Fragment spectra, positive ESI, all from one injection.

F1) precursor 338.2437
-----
67.055  4
69.070  20 "C5H9+"
74.097  8 "C4H12N+"
79.055  4
84.081  5 "C5H10N+"
94.066  3
95.050  28 "C6H7O+"
96.081  100 "C6H10N+"
97.065  5 "C6H9O+"
97.085  3
111.092  7 "C6H11N2+"
112.076  24 "C6H10NO+"
113.108  17 "C6H13N2+"
114.092  92 "C6H12NO+"
115.076  5 "C6H11O2+"
131.118  8 "C6H15N2O+"
149.060  5 "C9H9O2+"
180.138  4 "C11H18NO+"
189.139  4 "C12H17N2+"
190.122  8 "C12H16NO+"
191.107  6 "C12H15O2+"
196.134  3
206.166  3
207.149  36 "C12H19N2O+"
208.133  67 "C12H18NO2+"
209.165  9 "C12H21N2O+"
225.160  15 "C12H21N2O2+"
226.192  3
227.176  20 "C12H23N2O2+"
228.160  8 "C12H22NO3+"
274.110  3
292.119  3
320.113  4
320.233  28
321.217  8
338.243  62 "precursor"
-----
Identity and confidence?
Composition C18H32N3O3+; not identified further. RT = 193 s

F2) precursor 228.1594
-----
67.055  2
69.071  14 "C5H9+"
84.081  2
96.081  5 "C6H10N+"
97.065  2
98.061  1
114.092  100 "C6H12NO+"
115.076  3
116.071  1
132.102  4 "C6H14NO2+ (C6H8O lost)"
154.086  2
196.098  2
210.112  1
217.845  2
228.159  65 "precursor"
-----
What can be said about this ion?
Composition C12H22NO3+; not identified further. RT = 193 s

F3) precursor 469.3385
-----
69.071  7 "C5H9+"
70.066  6 "C4H8N+"
74.097  27 "C4H12N+"
75.101  4
84.081  4
95.049  7 "C6H7O+"
96.081  25 "C6H10N+"
97.065  4 "C6H9O+"
111.044  4
112.076  8 "C6H10NO+"
113.108  7 "C6H13N2+"
114.092  100 "C6H12NO+"
159.081  4 "C11H11O+"
175.076  4
207.149  17 "C12H19N2O+"
208.134  7 "C12H18NO2+"
209.165  16 "C12H21N2O+"
210.149  4
224.175  5 "C12H22N3O+"
225.160  4 "C12H21N2O2+"
226.145  10 "C12H20NO3+"
226.192  7 "C12H24N3O+"
227.175  19 "C12H23N2O2+"
228.159  15
243.170  4
295.097  5
299.092  4
313.107  4
320.234  20 "C18H30N3O2+"
338.244  6 "C18H32N3O3+"
341.242  4
356.253  5
433.319  33 "C24H41N4O3+ (2 H2O lost)"
437.312  10 "C23H41N4O4+ (CH4O lost)"
451.328  68 "C24H43N4O4+ (H2O lost)"
469.339  48 "precursor"
-----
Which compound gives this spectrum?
Ion C24H45N4O5+, likely [M+H]+ of C24H44N4O5; structure open. RT = 194 s.
Candidates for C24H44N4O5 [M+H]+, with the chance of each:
O=C1CCCCCNC(=O)CCCCCNC(=O)CCCC(O)CNC(=O)CCCCCN1 (in silico): 0.11
O=C1CCCCCNC(=O)CCCCCNC(=O)CCC(O)CCNC(=O)CCCCCN1 (in silico): 0.03
none of these: 0.86

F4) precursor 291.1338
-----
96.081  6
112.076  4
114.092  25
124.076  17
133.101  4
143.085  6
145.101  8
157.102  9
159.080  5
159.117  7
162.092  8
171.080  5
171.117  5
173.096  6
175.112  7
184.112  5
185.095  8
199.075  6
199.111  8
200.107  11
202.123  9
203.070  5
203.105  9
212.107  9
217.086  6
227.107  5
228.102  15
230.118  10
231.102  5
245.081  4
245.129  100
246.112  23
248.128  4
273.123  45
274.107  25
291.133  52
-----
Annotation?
No annotation. RT = 195 s

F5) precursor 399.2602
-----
57.071  3
69.071  7 "C5H9+"
74.097  24 "C4H12N+"
75.100  3
95.050  3
96.081  20 "C6H10N+"
97.065  3
100.076  6 "C5H10NO+"
109.065  3
111.044  4 "C6H7O2+"
114.092  94 "C6H12NO+"
128.071  8 "C6H10NO2+"
137.060  3
142.087  3
159.114  6 "C7H15N2O2+"
163.076  3
173.096  3
175.075  3
177.091  3
185.096  3
189.091  3
205.085  3
209.165  12 "C12H21N2O+"
215.108  3
218.798  6
227.174  7
228.159  5
229.086  3
229.123  3
243.102  4
255.170  100 "C13H23N2O3+"
271.097  3
272.197  10 "C13H26N3O3+"
317.100  3
381.129  3
382.233  6
-----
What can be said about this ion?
Composition C19H35N4O5+; not identified further. RT = 195 s

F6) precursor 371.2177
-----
69.070  4
71.050  1
83.050  1
96.081  4 "C6H10N+"
97.065  2
101.060  2
111.044  2
112.076  24 "C6H10NO+"
113.060  2
114.092  58 "C6H12NO+"
126.091  5 "C7H12NO+"
130.086  20 "C6H12NO2+"
180.138  2
206.118  2
208.133  4 "C12H18NO2+"
224.128  2
225.159  2
226.144  100 "C12H20NO3+"
243.170  7 "C12H23N2O3+"
353.207  9
371.217  4 "precursor"
-----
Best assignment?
Composition C18H31N2O6+; not identified further. RT = 196 s

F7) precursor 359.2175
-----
55.055  1
69.070  5 "C5H9+"
83.050  2
96.081  4 "C6H10N+"
100.076  86 "C5H10NO+"
101.060  13 "C5H9O2+"
111.044  2
114.092  93 "C6H12NO+"
118.086  12 "C5H12NO2+"
195.149  2
196.133  3
206.117  2
213.160  3
214.144  100 "C11H20NO3+"
223.144  4 "C12H19N2O2+"
224.128  3
231.170  6 "C11H23N2O3+"
242.139  4 "C12H20NO4+"
341.206  3
359.217  2 "precursor"
-----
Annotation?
Ion C17H31N2O6+, likely [M+H]+ of C17H30N2O6; structure open. Likely class: Carboxylic acids and derivatives. RT = 197 s.
Candidates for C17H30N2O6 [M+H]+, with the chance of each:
O=C(O)CCCCNC(=O)CCCCCNC(=O)CCCCC(=O)O (in silico): 0.17
none of these: 0.83

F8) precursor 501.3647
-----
69.070  6 "C5H9+"
70.066  5 "C4H8N+"
74.097  13 "C4H12N+"
79.055  4 "C6H7+"
84.081  23 "C5H10N+"
85.065  8 "C5H9O+"
96.081  12 "C6H10N+"
97.065  5 "C6H9O+"
102.092  7 "C5H12NO+"
112.076  16 "C6H10NO+"
113.107  6 "C6H13N2+"
114.092  100 "C6H12NO+"
129.091  5 "C7H13O2+"
146.118  11 "C7H16NO2+"
197.166  4 "C11H21N2O+"
198.149  8 "C11H20NO2+"
208.134  6 "C12H18NO2+"
209.165  5 "C12H21N2O+"
225.160  7 "C12H21N2O2+"
227.176  9 "C12H23N2O2+"
228.159  6 "C12H22NO3+"
242.176  12 "C13H24NO3+"
243.171  6 "C12H23N2O3+"
258.171  8 "C13H24NO4+"
259.202  11 "C13H27N2O3+"
269.186  7 "C14H25N2O3+"
275.198  6 "C13H27N2O4+"
310.247  4
338.245  8 "C18H32N3O3+"
339.230  6
356.256  14 "C18H34N3O4+"
357.239  6 "C18H33N2O5+"
371.256  11
388.280  23
484.340  6 "C25H46N3O6+ (NH3 lost)"
501.366  95 "precursor"
-----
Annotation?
Ion C25H49N4O6+, likely [M+H]+ of C25H48N4O6; structure open. RT = 197 s

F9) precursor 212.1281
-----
55.019  2
57.071  5
67.055  3
69.070  1
70.066  2
83.050  12 "C5H7O+"
84.081  3
85.065  11 "C5H9O+"
91.055  2
93.034  1
96.081  2
98.060  3
100.076  7
102.092  36 "C5H12NO+"
110.060  4 "C6H8NO+"
111.044  100 "C6H7O2+"
114.092  14 "C6H12NO+ (C5H6O2 lost)"
124.076  2
128.071  13
138.092  1
152.071  2
152.107  13 "C9H14NO+ (C2H4O2 lost)"
166.122  1 "C10H16NO+ (CH2O2 lost)"
176.107  2
184.133  9
194.118  6 "C11H16NO2+ (H2O lost)"
212.126  15 "precursor"
-----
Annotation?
Level 3: related to the [M+H]+ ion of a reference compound, CC(=O)NCCCCNCc1ccc(CO)o1, with -CH3N (-29.0265 Da). (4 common, 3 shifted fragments) That gives C11H17NO3 ([M+H]+). The link is tentative. RT = 198 s

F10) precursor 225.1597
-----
52.032  1
67.055  4
69.071  10 "C5H9+"
72.081  1
79.055  3
84.081  2
94.066  1
95.050  70 "C6H7O+"
96.081  97 "C6H10N+"
97.065  2
98.097  1
111.092  3
112.076  8 "C6H10NO+"
113.108  2
114.092  29 "C6H12NO+"
115.075  1
124.076  5 "C7H10NO+"
126.092  1
149.060  13
157.097  2
180.138  4
190.123  10 "C12H16NO+ (H2O + NH3 lost)"
191.107  10
196.134  2
207.149  1
208.133  100 "C12H18NO2+ (NH3 lost)"
225.160  22 "precursor"
-----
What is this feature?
Composition C12H21N2O2+; not identified further. RT = 198 s

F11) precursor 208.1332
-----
55.055  1
67.055  4
69.070  8 "C5H9+"
74.097  1
79.055  5 "C6H7+"
95.050  100 "C6H7O+"
96.081  100 "C6H10N+"
97.065  2
98.097  1
112.076  4 "C6H10NO+ (C6H8O lost)"
114.092  20 "C6H12NO+ (C6H6O lost)"
124.076  4 "C7H10NO+ (C5H8O lost)"
145.101  1
149.060  16 "C9H9O2+ (C3H9N lost)"
163.112  1
180.138  3
190.123  11 "C12H16NO+ (H2O lost)"
191.107  9 "C12H15O2+ (NH3 lost)"
208.133  84 "precursor"
-----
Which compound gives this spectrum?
Composition C12H18NO2+; not identified further. RT = 198 s

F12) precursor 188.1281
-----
55.055  2
58.066  46 "C3H8N+"
67.055  1
69.070  3
71.050  9 "C4H7O+"
79.055  2
83.086  4
86.060  2
97.065  1
97.102  6 "C7H13+ (C2H5NO3 lost)"
100.076  1
101.060  3
107.086  5 "C8H11+ (CH7NO3 lost)"
114.092  100 "C6H12NO+ (C3H6O2 lost)"
118.086  47 "C5H12NO2+ (C4H6O lost)"
124.112  2
125.096  7 "C8H13O+ (CH5NO2 lost)"
128.107  19 "C7H14NO+ (C2H4O2 lost)"
129.054  1
129.091  2
135.081  3
142.123  3
146.118  2
149.045  2
153.091  3
156.102  12 "C8H14NO2+ (CH4O lost)"
160.076  1
167.055  6
170.118  13 "C9H16NO2+ (H2O lost)"
188.129  2 "precursor"
-----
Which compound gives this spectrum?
Composition C9H18NO3+; not identified further. RT = 198 s

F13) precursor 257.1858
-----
60.081  1
67.055  100 "C5H7+"
69.071  3
71.086  1
72.081  1
79.055  1
85.065  1
95.050  40 "C6H7O+"
96.081  27 "C6H10N+"
97.065  1
111.092  2
112.076  3
113.060  1
113.108  6 "C6H13N2+"
114.092  85 "C6H12NO+"
127.075  40 "C7H11O2+"
131.118  21 "C6H15N2O+"
149.060  2
157.097  1
180.138  2
190.123  2
191.107  3
207.149  2
208.133  73 "C12H18NO2+ (CH7NO lost)"
225.160  38 "C12H21N2O2+ (CH4O lost)"
240.159  3
257.186  3 "precursor"
-----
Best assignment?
Ion C13H25N2O3+, likely [M+H]+ of C13H24N2O3; structure open. RT = 198 s

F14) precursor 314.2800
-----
55.055  3
71.086  2
74.097  1
83.086  6 "C6H11+"
85.065  4 "C5H9O+"
88.113  9 "C5H14N+"
96.081  1
100.076  1
100.112  100 "C6H14N+"
110.060  2
111.044  1
114.092  13 "C6H12NO+"
117.139  4 "C6H17N2+"
139.087  1
152.143  1
170.154  49 "C10H20NO+"
180.138  1
198.149  71 "C11H20NO2+"
209.165  22
226.191  1
227.175  14 "C12H23N2O2+ (C5H13N lost)"
296.270  5 "C17H34N3O+ (H2O lost)"
314.280  94 "precursor"
-----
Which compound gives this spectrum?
Ion C17H36N3O2+, likely [M+H]+ of C17H35N3O2; structure open. RT = 199 s.
Candidates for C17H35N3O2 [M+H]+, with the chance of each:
CCCCCNC(=O)CCCCC(=O)NCCCCCCN (in silico): 0.20
none of these: 0.80

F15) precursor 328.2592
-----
69.070  3
70.074  1
74.097  4
85.065  1
96.081  4
97.065  1
97.085  1
113.108  1
114.092  100 "C6H12NO+"
115.095  12
131.118  6 "C6H15N2O+"
132.102  1
197.165  3
198.149  1
208.096  1
218.870  3
227.175  7 "C12H23N2O2+"
228.159  8 "C12H22NO3+"
229.163  12
244.201  4
264.122  2
303.331  1
310.128  2
311.232  1
328.261  2 "precursor"
-----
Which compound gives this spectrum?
Ion C17H34N3O3+, likely [M+H]+ of C17H33N3O3; structure open. Likely class: Fatty Acyls. RT = 200 s.
Candidates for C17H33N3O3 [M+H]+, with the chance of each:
CCCCC(=O)NCCCCCC(=O)NCCCCCC(N)=O (in silico): 0.15
none of these: 0.85

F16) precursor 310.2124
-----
69.070  6 "C5H9+"
74.097  8 "C4H12N+"
79.055  3
84.045  20 "C4H6NO+"
84.081  12 "C5H10N+"
96.045  19 "C5H6NO+"
96.081  12 "C6H10N+"
97.065  4
114.092  66 "C6H12NO+"
115.096  4
131.118  12 "C6H15N2O+"
134.096  4 "C9H12N+"
138.091  14 "C8H12NO+"
145.102  3
152.107  70 "C9H14NO+"
162.091  25 "C10H12NO+"
179.119  10 "C10H15N2O+"
180.102  100 "C10H14NO2+"
190.086  4
192.102  4
204.102  4
209.165  4
218.085  4
218.119  4 "C13H16NO2+ (C3H12N2O lost)"
218.907  5
227.175  7
232.098  6
246.076  8
246.113  6
264.088  6
264.123  9
274.108  4
278.103  4
292.082  8
292.118  12
293.187  3
-----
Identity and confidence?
Composition C16H28N3O3+; not identified further. RT = 201 s

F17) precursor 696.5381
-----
69.070  2
96.081  14 "C6H10N+"
97.065  1
113.108  6 "C6H13N2+"
114.092  58 "C6H12NO+"
115.075  1
131.118  4 "C6H15N2O+"
174.127  1
174.143  1
208.181  1
209.142  1
209.165  28 "C12H21N2O+"
210.148  2
226.191  10 "C12H24N3O+"
227.175  23 "C12H23N2O2+"
228.159  12 "C12H22NO3+"
244.202  6 "C12H26N3O2+"
245.187  1
322.249  17 "C18H32N3O2+"
339.275  5
340.259  12 "C16H32N6O2+•"
341.244  4 "C18H33N2O4+"
357.286  9
434.351  1
435.332  6
452.360  5 "C24H46N5O3+"
453.344  9 "C24H45N4O4+"
454.330  1
470.370  8
548.419  2
565.441  4
566.427  5
583.454  12
678.528  8 "C36H68N7O5+ (H2O lost)"
679.512  5 "C36H67N6O6+ (NH3 lost)"
696.538  100 "precursor"
-----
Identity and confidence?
Ion C36H70N7O6+, likely [M+H]+ of C36H69N7O6; structure open. RT = 201 s.
Candidates, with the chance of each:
NCCCCCC(=O)NCCCCCC(=O)NCCCCCC(=O)NCCCCCC(=O)NCCCCCC(=O)NCCCCCC(N)=O as [M+H]+ (in silico): 0.19
O=C1CCCCCNC(=O)CCCCCNC(=O)CCCCCNC(=O)CCCCCNC(=O)CCCCCNC(=O)CCCCCN1 as [M+NH4]+: 0.03
none of these: 0.78

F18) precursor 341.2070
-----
69.070  8 "C5H9+"
74.097  1
79.055  4
96.081  100 "C6H10N+"
97.029  7 "C5H5O2+"
97.065  3
97.085  4
100.076  1
113.107  2
114.055  3
114.092  61 "C6H12NO+"
115.075  3
115.095  3
126.054  2
132.102  12 "C6H14NO2+"
164.107  2
181.134  1
182.118  42 "C10H16NO2+"
192.102  4 "C11H14NO2+"
196.133  2
203.106  1
209.129  10 "C11H17N2O2+"
209.163  2
210.113  83 "C11H16NO3+"
210.165  3
211.115  2
213.091  1
218.793  1
227.174  1
228.159  5
228.180  1
231.101  1
277.106  1
323.196  3
323.251  4
341.207  4 "precursor"
-----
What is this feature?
Composition C17H29N2O5+; not identified further. RT = 202 s

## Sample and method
Source given for the study: environmental samples
MS platform: Q Exactive HF
Preparation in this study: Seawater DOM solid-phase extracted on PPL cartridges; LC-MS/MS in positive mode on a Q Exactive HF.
Setting: incubation experiment E1
Material: seawater dissolved organic matter
Method: LC-MS/MS positive mode, Q Exactive HF
Extract: PPL solid-phase extraction
Data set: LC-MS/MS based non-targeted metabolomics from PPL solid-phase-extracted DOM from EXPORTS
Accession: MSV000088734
